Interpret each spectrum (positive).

{"title": "F1", "precursor_mz": 524.3716, "precursor_charge": "1+", "msms": {"86.097": [5, "C5H12N+"], "104.107": [24, "C5H14NO+"], "125.000": [6, "C2H6O4P+"], "184.073": [100, "C5H15NO4P+"], "185.077": 7, "258.110": 2, "341.305": [22, "C21H41O3+"], "342.309": 4, "506.361": [4, "C26H53NO6P+ (loss of H2O)"], "524.371": [14, "C26H55NO7P+ (precursor)"]}}
ID: Level 3: LPC 18:0 | C26H54NO7P | [M+H]+. tR 433 s.

{"title": "F2", "precursor_mz": 518.3217, "precursor_charge": "1+", "msms": {"86.097": [11, "C5H12N+"], "95.086": [3, "C7H11+"], "104.107": [25, "C5H14NO+"], "109.102": [4, "C8H13+"], "124.999": 6, "146.982": [100, "C2H5NaO4P+"], "164.992": 5, "184.073": 92, "185.076": 4, "239.236": 3, "257.248": 4, "258.110": 3, "275.258": 3, "313.274": [87, "C19H37O3+"], "314.278": 22, "315.280": 3, "337.275": 3, "459.248": [60, "C21H41NaO7P+ (loss of C3H9N)"], "460.251": 14, "461.256": 4, "502.331": 4, "518.320": [20, "C24H50NNaO7P+ (precursor)"]}}
ID: Tentative: LPC 16:0 (C24H50NO7P, [M+Na]+). The spectrum gives chain length, not branching or attachment site. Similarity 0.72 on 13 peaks. tR 389 s.

{"title": "F3", "precursor_mz": 496.3416, "precursor_charge": "1+", "msms": {"86.097": [4, "C5H12N+"], "104.107": [39, "C5H14NO+"], "105.111": 3, "125.000": [9, "C2H6O4P+"], "166.063": 3, "181.026": 2, "184.073": [100, "C5H15NO4P+"], "185.077": 8, "198.978": 2, "313.273": [7, "C19H37O3+"], "478.329": [4, "C24H49NO6P+ (loss of H2O)"], "494.363": 7, "496.340": [11, "C24H51NO7P+ (precursor)"]}}
ID: LPC 16:0, C24H50NO7P, [M+H]+; lysophosphatidylcholine by its class-specific fragments. Branching and the place of the chain on the backbone are not determined. tR 430 s.

{"title": "F4", "precursor_mz": 496.3401, "precursor_charge": "1+", "msms": {"86.097": [6, "C5H12N+"], "104.107": [23, "C5H14NO+"], "125.000": [8, "C2H6O4P+"], "184.073": [100, "C5H15NO4P+"], "185.076": 7, "313.274": [4, "C19H37O3+"], "478.329": 4, "496.340": [11, "C24H51NO7P+ (precursor)"]}}
ID: Fragments are those of a lysophosphatidylcholine. Mass fits LPC 16:0, C24H50NO7P, as [M+H]+. tR 396 s.

{"title": "F5", "precursor_mz": 522.3557, "precursor_charge": "1+", "msms": {"86.097": [4, "C5H12N+"], "104.107": [25, "C5H14NO+"], "125.000": [6, "C2H6O4P+"], "184.073": [100, "C5H15NO4P+"], "185.076": 6, "258.110": 2, "339.290": 3, "460.252": 5, "504.343": 3, "522.355": [12, "C26H53NO7P+ (precursor)"]}}
ID: Level 3: LPC 18:1 | C26H52NO7P | [M+H]+. tR 405 s.

{"title": "F6", "precursor_mz": 205.0968, "precursor_charge": "1+", "msms": {"91.054": [8, "C7H7+"], "115.054": [19, "C9H7+ (loss of C2H6N2O2)"], "116.058": 3, "117.059": 12, "118.065": [100, "C8H8N+ (loss of C3H5NO2)"], "119.068": 7, "130.065": [16, "C9H8N+ indolylmethyl (quinolinium)"], "131.069": 2, "132.081": [28, "C9H10N+ (loss of C2H3NO2)"], "133.083": 2, "142.065": [22, "C10H8N+ (loss of CH5NO2)"], "143.073": [43, "C10H9N+•"], "144.080": [39, "C10H10N+ (loss of CH3NO2)"], "145.083": 4, "146.060": [93, "C9H8NO+ (loss of C2H5NO)"], "147.063": 7, "155.061": 2, "159.092": [14, "C10H11N2+ tryptophan immonium"], "160.075": 2, "170.059": [19, "C11H8NO+ (loss of H2O + NH3)"], "188.070": [12, "C11H10NO2+ (loss of NH3)"]}}
ID: [M+H]+ of Tryptophan (C11H12N2O2); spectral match. NC(Cc1c[nH]c2ccccc12)C(=O)O. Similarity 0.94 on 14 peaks. tR 187 s.

{"title": "F7", "precursor_mz": 182.0811, "precursor_charge": "1+", "msms": {"77.040": [5, "C6H5+ phenyl"], "91.055": [100, "C7H7+ benzyl/tropylium"], "92.058": 7, "95.049": [41, "C6H7O+ (loss of C3H5NO2)"], "103.055": [2, "C8H7+ (loss of CH5NO3)"], "107.049": [18, "C7H7O+ hydroxybenzyl"], "109.065": [4, "C7H9O+ (loss of C2H3NO2)"], "118.065": [7, "C8H8N+ (loss of CH2O2 + H2O)"], "119.049": [58, "C8H7O+ (loss of CH5NO2)"], "120.053": 5, "123.044": [40, "C7H7O2+ (loss of C2H5NO)"], "124.047": 3, "136.076": [50, "C8H10NO+ tyrosine immonium"], "137.079": 4, "147.044": [6, "C9H7O2+ (loss of H2O + NH3)"]}}
ID: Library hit: Tyrosine; C9H11NO3; [M+H]+; NC(Cc1ccc(O)cc1)C(=O)O. A positional isomer or stereoisomer could give the same spectrum. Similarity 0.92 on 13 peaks. tR 53 s.

{"title": "F8", "precursor_mz": 153.1383, "precursor_charge": "1+", "msms": {"96.081": [7, "C6H10N+ (loss of C3H7N)"], "111.090": 4, "125.107": [11, "C7H13N2+ (loss of C2H4)"], "153.138": [100, "C9H17N2+ (precursor)"]}}
ID: Composition C9H17N2+; not identified further. Confidence 0.99. tR 607 s.

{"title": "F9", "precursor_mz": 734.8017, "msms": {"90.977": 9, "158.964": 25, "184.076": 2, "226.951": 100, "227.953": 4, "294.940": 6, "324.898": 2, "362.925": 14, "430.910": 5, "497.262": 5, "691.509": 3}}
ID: Unknown. tR 678 s.

{"title": "F10", "precursor_mz": 261.1445, "precursor_charge": "1+", "msms": {"84.045": [100, "C4H6NO+"], "84.081": 17, "86.097": [93, "C5H12N+"], "102.056": 8, "103.052": 7, "110.070": 13, "111.092": 4, "114.055": [5, "C5H8NO2+"], "115.086": 4, "120.081": 25, "129.103": 9, "130.049": [20, "C5H8NO3+"], "130.085": 11, "132.101": [20, "C6H14NO2+"], "136.073": 5, "142.050": [21, "C6H8NO3+"], "152.108": [8, "C9H14NO+"], "158.095": 5, "169.086": 11, "198.114": 19, "200.972": 8, "244.116": 13}}
ID: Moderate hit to gamma-Glutamylleucine, CC(C)CC(N=C(O)CCC(N)C(=O)O)C(=O)O; C11H20N2O5 as [M+H]+. The formula is firmer than the structure. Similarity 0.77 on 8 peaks. tR 193 s.

{"title": "F11", "precursor_mz": 482.3613, "precursor_charge": "1+", "msms": {"86.097": [16, "C5H12N+"], "98.984": [6, "H4O4P+"], "104.107": [100, "C5H14NO+"], "105.110": 6, "125.000": [26, "C2H6O4P+"], "155.011": 5, "166.063": [5, "C5H13NO3P+"], "181.026": 4, "184.073": [86, "C5H15NO4P+"], "185.077": 5, "198.974": 5, "240.099": 3, "311.258": 23, "312.261": 3, "393.178": 7, "480.344": 10, "482.360": [36, "C24H53NO6P+ (precursor)"]}}
ID: Tentative: LPC O-16:0 (C24H52NO6P, [M+H]+). The spectrum gives chain length, not branching or attachment site. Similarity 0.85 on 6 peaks. tR 410 s.

{"title": "F12", "precursor_mz": 153.1385, "precursor_charge": "1+", "msms": {"79.054": [2, "C6H7+ (loss of C3H10N2)"], "96.081": [11, "C6H10N+ (loss of C3H7N)"], "98.083": 3, "111.092": [6, "C6H11N2+ (loss of C3H6)"], "125.108": [6, "C7H13N2+ (loss of C2H4)"], "126.110": 2, "138.113": 2, "153.138": [100, "C9H17N2+ (precursor)"]}}
ID: Composition C9H17N2+; not identified further. Class: Azepanes. Confidence 1.00. tR 705 s.

{"title": "F13", "precursor_mz": 510.4883, "precursor_charge": "1+", "msms": {"121.100": 2, "184.889": 5, "252.270": 14, "253.270": 2, "264.268": [100, "C18H34N+"], "265.273": 24, "282.278": [12, "C18H36NO+"], "283.282": 7}}
ID: Fragments are those of a ceramide. Mass fits Cer 18:1;O2/14:0, C32H63NO3, as [M+H]+. tR 625 s.

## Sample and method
Species: Kyphosus vaigiensis
Instrument: maXis
Study design: Untargeted metabolomics of gut sections from Kyphosus fish fed monodiets of seaweeds (Sargassum, Gracilaria or a mixture) in captivity, compared with wild-caught fish. The design compares diets and gut sections.
Preparation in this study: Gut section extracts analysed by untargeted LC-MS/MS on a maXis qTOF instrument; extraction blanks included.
Run details: setting: wild-caught; material: gut (foregut or midgut); treatment: wild diet
Data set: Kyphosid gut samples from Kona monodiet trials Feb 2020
Keywords: fish, seaweed, digestion, metabolomics
